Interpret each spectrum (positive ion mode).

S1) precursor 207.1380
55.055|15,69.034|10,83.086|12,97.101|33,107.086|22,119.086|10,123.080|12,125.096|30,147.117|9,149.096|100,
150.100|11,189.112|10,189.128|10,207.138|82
Ion formula C13H19O2+; adduct and structure open. RT = 133 s.
Annotated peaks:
  55.055 C4H7+
  69.034 C4H5O+
  83.086 C6H11+
  97.101 C7H13+
  107.086 C8H11+
  119.086 C9H11+ (C4H8O2 lost)
  125.096 C8H13O+ (C5H6O lost)
  147.117 C11H15+ (C2H4O2 lost)
  149.096 C10H13O+ (C3H6O lost)
  189.128 C13H17O+ (H2O lost)
  207.138 precursor

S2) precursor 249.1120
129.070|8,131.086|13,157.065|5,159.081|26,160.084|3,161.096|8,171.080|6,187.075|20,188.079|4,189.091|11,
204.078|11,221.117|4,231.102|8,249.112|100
Ion formula C14H17O4+; adduct and structure open. RT = 134 s.
Annotated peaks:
  129.070 C10H9+
  131.086 C10H11+
  157.065 C11H9O+ (C3H8O3 lost)
  159.081 C11H11O+ (C3H6O3 lost)
  161.096 C11H13O+ (C3H4O3 lost)
  171.080 C12H11O+ (C2H6O3 lost)
  187.075 C12H11O2+ (C2H6O2 lost)
  189.091 C12H13O2+ (C2H4O2 lost)
  204.078 C12H12O3+•
  221.117 C13H17O3+ (CO lost)
  231.102 C14H15O3+ (H2O lost)
  249.112 precursor

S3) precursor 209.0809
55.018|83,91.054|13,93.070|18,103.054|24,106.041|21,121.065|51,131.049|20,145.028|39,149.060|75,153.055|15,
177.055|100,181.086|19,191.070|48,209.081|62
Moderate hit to Sinapaldehyde, COc1cc(C=CC=O)cc(OC)c1O; C11H12O4 as [M+H]+. The formula is firmer than the structure. RT = 134 s.
Annotated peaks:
  55.018 C3H3O+
  91.054 C7H7+
  93.070 C7H9+
  103.054 C8H7+
  121.065 C8H9O+ (C3H4O3 lost)
  131.049 C9H7O+ (C2H6O3 lost)
  145.028 C9H5O2+ (C2H8O2 lost)
  149.060 C9H9O2+ (C2H4O2 lost)
  153.055 C8H9O3+ (C3H4O lost)
  177.055 C10H9O3+ (CH4O lost)
  191.070 C11H11O3+ (H2O lost)
  209.081 precursor

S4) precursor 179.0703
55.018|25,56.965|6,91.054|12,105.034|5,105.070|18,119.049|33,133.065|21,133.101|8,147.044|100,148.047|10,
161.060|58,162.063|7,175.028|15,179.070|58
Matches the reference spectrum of Coniferyl aldehyde. Formula C10H10O3, ion [M+H]+, structure COc1cc(C=CC=O)ccc1O. RT = 134 s.
Annotated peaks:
  55.018 C3H3O+
  91.054 C7H7+ benzyl/tropylium
  105.070 C8H9+ (C2H2O3 lost)
  119.049 C8H7O+ (C2H4O2 lost)
  133.065 C9H9O+ (CH2O2 lost)
  147.044 C9H7O2+ coumaroyl acylium
  161.060 C10H9O2+ (H2O lost)
  179.070 precursor

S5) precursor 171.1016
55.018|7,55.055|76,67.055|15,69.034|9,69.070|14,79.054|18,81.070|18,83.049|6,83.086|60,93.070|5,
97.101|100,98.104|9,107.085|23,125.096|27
Ion formula C9H15O3+; adduct and structure open. RT = 135 s.
Annotated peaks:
  55.018 C3H3O+
  55.055 C4H7+
  67.055 C5H7+
  69.034 C4H5O+
  69.070 C5H9+
  79.054 C6H7+ (C3H8O3 lost)
  81.070 C6H9+ (C3H6O3 lost)
  83.049 C5H7O+ (C4H8O2 lost)
  83.086 C6H11+ (C3H4O3 lost)
  93.070 C7H9+ (C2H6O3 lost)
  97.101 C7H13+ (C2H2O3 lost)
  107.085 C8H11+ (CH2O2 + H2O lost)
  125.096 C8H13O+ (CH2O2 lost)

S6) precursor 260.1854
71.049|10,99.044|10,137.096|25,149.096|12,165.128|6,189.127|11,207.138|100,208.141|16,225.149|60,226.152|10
Ion C13H26NO4+, likely [M+NH4]+ of C13H22O4; structure open. RT = 136 s.
Annotated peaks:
  71.049 C4H7O+
  99.044 C5H7O2+
  137.096 C9H13O+
  149.096 C10H13O+
  165.128 C11H17O+ (C2H9NO3 lost)
  189.127 C13H17O+ (H9NO3 lost)
  207.138 C13H19O2+ (2 H2O + NH3 lost)
  225.149 C13H21O3+ (H2O + NH3 lost)

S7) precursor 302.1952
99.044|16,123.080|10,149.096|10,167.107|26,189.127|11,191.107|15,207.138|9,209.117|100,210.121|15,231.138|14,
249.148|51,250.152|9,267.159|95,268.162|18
Ion C15H28NO5+, likely [M+NH4]+ of C15H24O5; structure open. RT = 136 s.
Annotated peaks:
  99.044 C5H7O2+
  149.096 C10H13O+
  167.107 C10H15O2+
  189.127 C13H17O+
  191.107 C12H15O2+
  207.138 C13H19O2+ (C2H9NO3 lost)
  209.117 C12H17O3+ (C3H11NO2 lost)
  231.138 C15H19O2+ (H9NO3 lost)
  249.148 C15H21O3+ (2 H2O + NH3 lost)
  267.159 C15H23O4+ (H2O + NH3 lost)

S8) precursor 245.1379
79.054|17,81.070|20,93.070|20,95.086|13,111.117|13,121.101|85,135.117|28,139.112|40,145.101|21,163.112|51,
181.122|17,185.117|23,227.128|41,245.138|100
Ion C12H21O5+, likely [M+H]+ of C12H20O5; structure open. RT = 137 s.
Annotated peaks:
  79.054 C6H7+
  81.070 C6H9+
  93.070 C7H9+
  95.086 C7H11+
  111.117 C8H15+
  121.101 C9H13+
  135.117 C10H15+
  139.112 C9H15O+
  145.101 C11H13+
  163.112 C11H15O+ (CH6O4 lost)
  181.122 C11H17O2+ (CH2O2 + H2O lost)
  185.117 C10H17O3+ (C2H4O2 lost)
  227.128 C12H19O4+ (H2O lost)
  245.138 precursor
Chance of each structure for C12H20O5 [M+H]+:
  Pandangolide 1a, CC1CCCCCC(O)C(=O)C(O)CC(=O)O1: 0.09
  6-[5-(carboxymethyl)oxolan-2-yl]hexanoic acid, O=C(O)CCCCCC1CCC(CC(=O)O)O1: 0.05
  O=C(O)CCCCCCCC1OC(=O)CC1O: 0.03
  something else: 0.83

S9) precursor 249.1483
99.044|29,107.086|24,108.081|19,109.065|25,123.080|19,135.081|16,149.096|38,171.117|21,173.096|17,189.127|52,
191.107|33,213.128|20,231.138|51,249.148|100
Ion formula C15H21O3+; adduct and structure open. RT = 137 s.
Annotated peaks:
  99.044 C5H7O2+
  107.086 C8H11+
  109.065 C7H9O+
  135.081 C9H11O+
  149.096 C10H13O+
  171.117 C13H15+ (C2H6O3 lost)
  173.096 C12H13O+ (C3H8O2 lost)
  189.127 C13H17O+ (C2H4O2 lost)
  191.107 C12H15O2+ (C3H6O lost)
  213.128 C15H17O+ (2 H2O lost)
  231.138 C15H19O2+ (H2O lost)
  249.148 precursor

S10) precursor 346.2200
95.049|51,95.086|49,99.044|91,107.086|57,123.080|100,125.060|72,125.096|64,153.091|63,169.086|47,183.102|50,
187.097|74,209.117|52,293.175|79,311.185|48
Ion C17H32NO6+, likely [M+NH4]+ of C17H28O6; structure open. RT = 138 s.
Annotated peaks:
  95.049 C6H7O+
  95.086 C7H11+
  99.044 C5H7O2+
  107.086 C8H11+
  125.060 C7H9O2+
  125.096 C8H13O+
  153.091 C9H13O2+
  169.086 C9H13O3+
  183.102 C10H15O3+
  187.097 C9H15O4+
  293.175 C17H25O4+ (2 H2O + NH3 lost)
  311.185 C17H27O5+ (H2O + NH3 lost)

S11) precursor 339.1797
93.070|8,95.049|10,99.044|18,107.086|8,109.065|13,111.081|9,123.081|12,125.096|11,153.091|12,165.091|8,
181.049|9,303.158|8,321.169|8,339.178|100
No confident match or formula. RT = 139 s

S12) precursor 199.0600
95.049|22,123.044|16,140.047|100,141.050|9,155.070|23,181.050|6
[M+H]+, C9H10O5, COc1cc(C(=O)O)cc(OC)c1O, Syringic acid [level 2]. RT = 139 s.
Annotated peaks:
  95.049 C6H7O+
  123.044 C7H7O2+ (C2H4O3 lost)
  140.047 C7H8O3+•
  155.070 C8H11O3+ (CO2 lost)
  181.050 C9H9O4+ (H2O lost)

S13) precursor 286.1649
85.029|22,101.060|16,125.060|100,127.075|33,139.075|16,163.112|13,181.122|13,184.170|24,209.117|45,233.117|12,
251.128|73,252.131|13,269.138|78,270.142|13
Ion formula C14H24NO5+; adduct and structure open. RT = 140 s.
Annotated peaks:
  85.029 C4H5O2+
  101.060 C5H9O2+
  125.060 C7H9O2+
  127.075 C7H11O2+
  139.075 C8H11O2+
  163.112 C11H15O+
  181.122 C11H17O2+
  184.170 C11H22NO+
  209.117 C12H17O3+ (C2H7NO2 lost)
  233.117 C14H17O3+ (2 H2O + NH3 lost)
  251.128 C14H19O4+ (H2O + NH3 lost)
  269.138 C14H21O5+ (NH3 lost)

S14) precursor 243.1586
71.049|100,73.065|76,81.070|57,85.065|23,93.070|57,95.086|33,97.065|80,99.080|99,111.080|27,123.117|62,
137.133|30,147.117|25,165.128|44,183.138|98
Ion C13H23O4+, likely [M+H]+ of C13H22O4; structure open. RT = 141 s.
Annotated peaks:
  71.049 C4H7O+
  73.065 C4H9O+
  81.070 C6H9+
  85.065 C5H9O+
  93.070 C7H9+
  95.086 C7H11+
  97.065 C6H9O+
  99.080 C6H11O+
  111.080 C7H11O+
  123.117 C9H15+
  137.133 C10H17+
  147.117 C11H15+ (C2H8O4 lost)
  165.128 C11H17O+ (C2H6O3 lost)
  183.138 C11H19O2+ (C2H4O2 lost)

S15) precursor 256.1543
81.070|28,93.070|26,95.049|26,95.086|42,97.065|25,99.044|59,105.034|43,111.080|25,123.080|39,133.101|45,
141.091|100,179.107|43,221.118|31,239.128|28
Ion formula C13H22NO4+; adduct and structure open. RT = 144 s.
Annotated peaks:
  81.070 C6H9+
  93.070 C7H9+
  95.049 C6H7O+
  95.086 C7H11+
  97.065 C6H9O+
  99.044 C5H7O2+
  105.034 C7H5O+
  111.080 C7H11O+
  133.101 C10H13+
  141.091 C8H13O2+
  179.107 C11H15O2+ (C2H7NO2 lost)
  221.118 C13H17O3+ (H2O + NH3 lost)
  239.128 C13H19O4+ (NH3 lost)

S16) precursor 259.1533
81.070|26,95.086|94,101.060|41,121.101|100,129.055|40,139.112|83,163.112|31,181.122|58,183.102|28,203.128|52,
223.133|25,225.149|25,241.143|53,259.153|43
Ion C13H23O5+, likely [M+H]+ of C13H22O5; structure open. RT = 144 s.
Annotated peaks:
  81.070 C6H9+
  95.086 C7H11+
  101.060 C5H9O2+
  121.101 C9H13+
  129.055 C6H9O3+
  139.112 C9H15O+
  163.112 C11H15O+ (C2H8O4 lost)
  181.122 C11H17O2+ (C2H6O3 lost)
  183.102 C10H15O3+ (C3H8O2 lost)
  203.128 C10H19O4+ (C3H4O lost)
  223.133 C13H19O3+ (2 H2O lost)
  241.143 C13H21O4+ (H2O lost)
  259.153 precursor
Chance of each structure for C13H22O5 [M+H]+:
  10-(oxiran-2-ylmethoxy)-10-oxodecanoic acid, O=C(O)CCCCCCCCC(=O)OCC1CO1: 0.09
  O=C1CCCCCCCCC(=O)OCC(O)CO1 (in silico): 0.03
  something else: 0.88

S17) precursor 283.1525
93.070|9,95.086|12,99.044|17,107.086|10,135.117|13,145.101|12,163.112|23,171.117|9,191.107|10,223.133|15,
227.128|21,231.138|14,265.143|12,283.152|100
Not annotated. RT = 145 s

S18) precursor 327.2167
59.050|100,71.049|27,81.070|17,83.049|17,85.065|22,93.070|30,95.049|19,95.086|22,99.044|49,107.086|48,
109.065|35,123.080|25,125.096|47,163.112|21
Ion C18H31O5+, likely [M+H]+ of C18H30O5; structure open. RT = 145 s.
Annotated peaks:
  59.050 C3H7O+
  71.049 C4H7O+
  81.070 C6H9+
  83.049 C5H7O+
  85.065 C5H9O+
  93.070 C7H9+
  95.049 C6H7O+
  95.086 C7H11+
  99.044 C5H7O2+
  107.086 C8H11+
  109.065 C7H9O+
  125.096 C8H13O+
  163.112 C11H15O+

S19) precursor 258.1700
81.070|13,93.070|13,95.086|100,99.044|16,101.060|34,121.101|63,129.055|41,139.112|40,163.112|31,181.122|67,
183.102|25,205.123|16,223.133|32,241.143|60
Ion formula C13H24NO4+; adduct and structure open. RT = 145 s.
Annotated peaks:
  81.070 C6H9+
  93.070 C7H9+
  95.086 C7H11+
  99.044 C5H7O2+
  101.060 C5H9O2+
  121.101 C9H13+
  129.055 C6H9O3+
  139.112 C9H15O+
  163.112 C11H15O+ (C2H9NO3 lost)
  181.122 C11H17O2+ (C2H7NO2 lost)
  183.102 C10H15O3+ (C3H9NO lost)
  205.123 C13H17O2+ (2 H2O + NH3 lost)
  223.133 C13H19O3+ (H2O + NH3 lost)
  241.143 C13H21O4+ (NH3 lost)

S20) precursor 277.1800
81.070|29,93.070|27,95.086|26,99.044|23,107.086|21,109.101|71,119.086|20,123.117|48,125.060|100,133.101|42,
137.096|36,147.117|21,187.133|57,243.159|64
Ion formula C17H25O3+; adduct and structure open. RT = 146 s.
Annotated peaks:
  81.070 C6H9+
  93.070 C7H9+
  95.086 C7H11+
  99.044 C5H7O2+
  107.086 C8H11+
  109.101 C8H13+
  119.086 C9H11+
  123.117 C9H15+
  125.060 C7H9O2+
  133.101 C10H13+
  137.096 C9H13O+
  147.117 C11H15+
  187.133 C10H19O3+ (C7H6 lost)

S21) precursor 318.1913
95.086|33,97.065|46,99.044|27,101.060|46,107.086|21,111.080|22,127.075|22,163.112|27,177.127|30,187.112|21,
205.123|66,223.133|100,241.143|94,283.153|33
Ion C15H28NO6+, likely [M+NH4]+ of C15H24O6; structure open. RT = 146 s.
Annotated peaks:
  95.086 C7H11+
  97.065 C6H9O+
  99.044 C5H7O2+
  101.060 C5H9O2+
  107.086 C8H11+
  111.080 C7H11O+
  127.075 C7H11O2+
  163.112 C11H15O+
  177.127 C12H17O+
  187.112 C13H15O+
  205.123 C13H17O2+
  223.133 C13H19O3+ (C2H9NO3 lost)
  241.143 C13H21O4+ (C2H7NO2 lost)

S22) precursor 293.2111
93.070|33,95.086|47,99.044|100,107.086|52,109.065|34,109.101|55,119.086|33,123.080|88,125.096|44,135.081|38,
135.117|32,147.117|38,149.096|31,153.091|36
Ion formula C18H29O3+; adduct and structure open. RT = 147 s.
Annotated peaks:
  93.070 C7H9+
  95.086 C7H11+
  99.044 C5H7O2+
  107.086 C8H11+
  109.065 C7H9O+
  109.101 C8H13+
  119.086 C9H11+
  125.096 C8H13O+
  135.081 C9H11O+
  135.117 C10H15+
  147.117 C11H15+
  149.096 C10H13O+
  153.091 C9H13O2+

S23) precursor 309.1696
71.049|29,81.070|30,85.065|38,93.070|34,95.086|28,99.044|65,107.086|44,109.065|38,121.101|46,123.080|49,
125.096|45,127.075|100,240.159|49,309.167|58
Unassigned. RT = 148 s

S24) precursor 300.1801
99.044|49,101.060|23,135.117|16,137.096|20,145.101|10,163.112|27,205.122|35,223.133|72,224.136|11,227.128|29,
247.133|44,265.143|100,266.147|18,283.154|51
Ion C15H26NO5+, likely [M+NH4]+ of C15H22O5; structure open. RT = 148 s.
Annotated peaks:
  99.044 C5H7O2+
  101.060 C5H9O2+
  135.117 C10H15+
  137.096 C9H13O+
  145.101 C11H13+
  163.112 C11H15O+
  205.122 C13H17O2+ (C2H9NO3 lost)
  223.133 C13H19O3+ (C2H7NO2 lost)
  227.128 C12H19O4+ (C3H7NO lost)
  247.133 C15H19O3+ (2 H2O + NH3 lost)
  265.143 C15H21O4+ (H2O + NH3 lost)
  283.154 C15H23O5+ (NH3 lost)

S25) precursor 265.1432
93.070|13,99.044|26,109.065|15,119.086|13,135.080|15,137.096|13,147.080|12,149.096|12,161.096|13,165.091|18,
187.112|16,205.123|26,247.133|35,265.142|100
Ion formula C15H21O4+; adduct and structure open. RT = 149 s.
Annotated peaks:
  93.070 C7H9+
  99.044 C5H7O2+
  109.065 C7H9O+
  119.086 C9H11+
  135.080 C9H11O+
  137.096 C9H13O+
  147.080 C10H11O+
  149.096 C10H13O+
  161.096 C11H13O+
  165.091 C10H13O2+
  187.112 C13H15O+ (C2H6O3 lost)
  205.123 C13H17O2+ (C2H4O2 lost)
  247.133 C15H19O3+ (H2O lost)
  265.142 precursor

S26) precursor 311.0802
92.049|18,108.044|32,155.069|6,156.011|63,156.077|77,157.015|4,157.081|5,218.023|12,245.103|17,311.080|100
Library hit: Sulfadimethoxine; C12H14N4O4S; [M+H]+; COc1cc(NS(=O)(=O)c2ccc(N)cc2)nc(OC)n1. Ambiguous: Sulfadoxine (COc1ncnc(NS(=O)(=O)c2ccc(N)cc2)c1OC) fits too. RT = 150 s.
Annotated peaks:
  92.049 C6H6N+
  108.044 C6H6NO+
  156.011 C6H6NO2S+
  156.077 C6H10N3O2+
  218.023 C6H8N3O4S+ (C6H7N lost)
  245.103 C12H13N4O2+ (H2O2S lost)
  311.080 precursor

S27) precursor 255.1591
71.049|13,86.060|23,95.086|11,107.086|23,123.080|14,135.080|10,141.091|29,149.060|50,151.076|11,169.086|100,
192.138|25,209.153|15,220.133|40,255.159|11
Ion C14H23O4+, likely [M+H]+ of C14H22O4; structure open. RT = 151 s.
Annotated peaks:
  71.049 C4H7O+
  95.086 C7H11+
  107.086 C8H11+
  135.080 C9H11O+
  141.091 C8H13O2+
  151.076 C9H11O2+
  169.086 C9H13O3+ (C5H10O lost)
  209.153 C13H21O2+ (CH2O2 lost)
  255.159 precursor

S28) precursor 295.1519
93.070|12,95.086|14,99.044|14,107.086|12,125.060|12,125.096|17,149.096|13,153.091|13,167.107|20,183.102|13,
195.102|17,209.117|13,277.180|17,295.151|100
Ion formula C14H24NaO5+; adduct and structure open. This ion alone may not settle the call. RT = 152 s.
Annotated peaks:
  93.070 C7H9+
  95.086 C7H11+
  99.044 C5H7O2+
  107.086 C8H11+
  125.060 C7H9O2+
  125.096 C8H13O+
  149.096 C10H13O+
  153.091 C9H13O2+
  167.107 C10H15O2+
  183.102 C10H15O3+
  195.102 C11H15O3+
  209.117 C12H17O3+ (C2H7NaO2 lost)
  295.151 precursor

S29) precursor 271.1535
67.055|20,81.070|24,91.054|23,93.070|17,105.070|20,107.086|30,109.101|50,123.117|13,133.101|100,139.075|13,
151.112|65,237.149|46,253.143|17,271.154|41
Ion formula C14H23O5+; adduct and structure open. RT = 152 s.
Annotated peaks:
  67.055 C5H7+
  81.070 C6H9+
  91.054 C7H7+
  93.070 C7H9+
  105.070 C8H9+
  107.086 C8H11+
  109.101 C8H13+
  123.117 C9H15+
  133.101 C10H13+
  139.075 C8H11O2+
  151.112 C10H15O+
  253.143 C14H21O4+ (H2O lost)
  271.154 precursor

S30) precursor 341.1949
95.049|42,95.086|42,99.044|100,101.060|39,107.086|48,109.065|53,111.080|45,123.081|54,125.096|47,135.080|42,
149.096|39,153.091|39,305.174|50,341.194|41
Ion formula C18H29O6+; adduct and structure open. This ion alone may not settle the call. RT = 153 s.
Annotated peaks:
  95.049 C6H7O+
  95.086 C7H11+
  99.044 C5H7O2+
  101.060 C5H9O2+
  107.086 C8H11+
  109.065 C7H9O+
  111.080 C7H11O+
  125.096 C8H13O+
  135.080 C9H11O+
  149.096 C10H13O+
  153.091 C9H13O2+
  305.174 C18H25O4+ (2 H2O lost)
  341.194 precursor

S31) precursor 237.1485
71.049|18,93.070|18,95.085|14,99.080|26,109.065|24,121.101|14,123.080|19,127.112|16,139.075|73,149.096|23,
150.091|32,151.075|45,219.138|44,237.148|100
Ion formula C14H21O3+; adduct and structure open. RT = 153 s.
Annotated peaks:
  71.049 C4H7O+
  93.070 C7H9+
  95.085 C7H11+
  99.080 C6H11O+
  109.065 C7H9O+
  121.101 C9H13+
  127.112 C8H15O+
  139.075 C8H11O2+ (C6H10O lost)
  149.096 C10H13O+ (C4H8O2 lost)
  151.075 C9H11O2+ (C5H10O lost)
  219.138 C14H19O2+ (H2O lost)
  237.148 precursor

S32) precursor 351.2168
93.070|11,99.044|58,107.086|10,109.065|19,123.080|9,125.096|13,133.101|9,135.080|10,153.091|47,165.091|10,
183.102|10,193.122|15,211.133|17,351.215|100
Not annotated. RT = 155 s

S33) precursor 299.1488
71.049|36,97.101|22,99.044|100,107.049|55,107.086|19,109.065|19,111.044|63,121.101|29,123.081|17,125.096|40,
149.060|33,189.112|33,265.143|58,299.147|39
Ion formula C15H23O6+; adduct and structure open. RT = 156 s.
Annotated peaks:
  71.049 C4H7O+
  97.101 C7H13+
  99.044 C5H7O2+
  107.049 C7H7O+
  107.086 C8H11+
  109.065 C7H9O+
  111.044 C6H7O2+
  121.101 C9H13+
  125.096 C8H13O+
  149.060 C9H9O2+
  189.112 C9H17O4+
  299.147 precursor

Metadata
Organism or sample type: Homo sapiens
Mass spectrometer: Q Exactive
This injection: extract: ethanol-water (9:1); method: C18 reverse phase, positive ESI, Q Exactive; material: oral cavity swab; time: day 6
Repository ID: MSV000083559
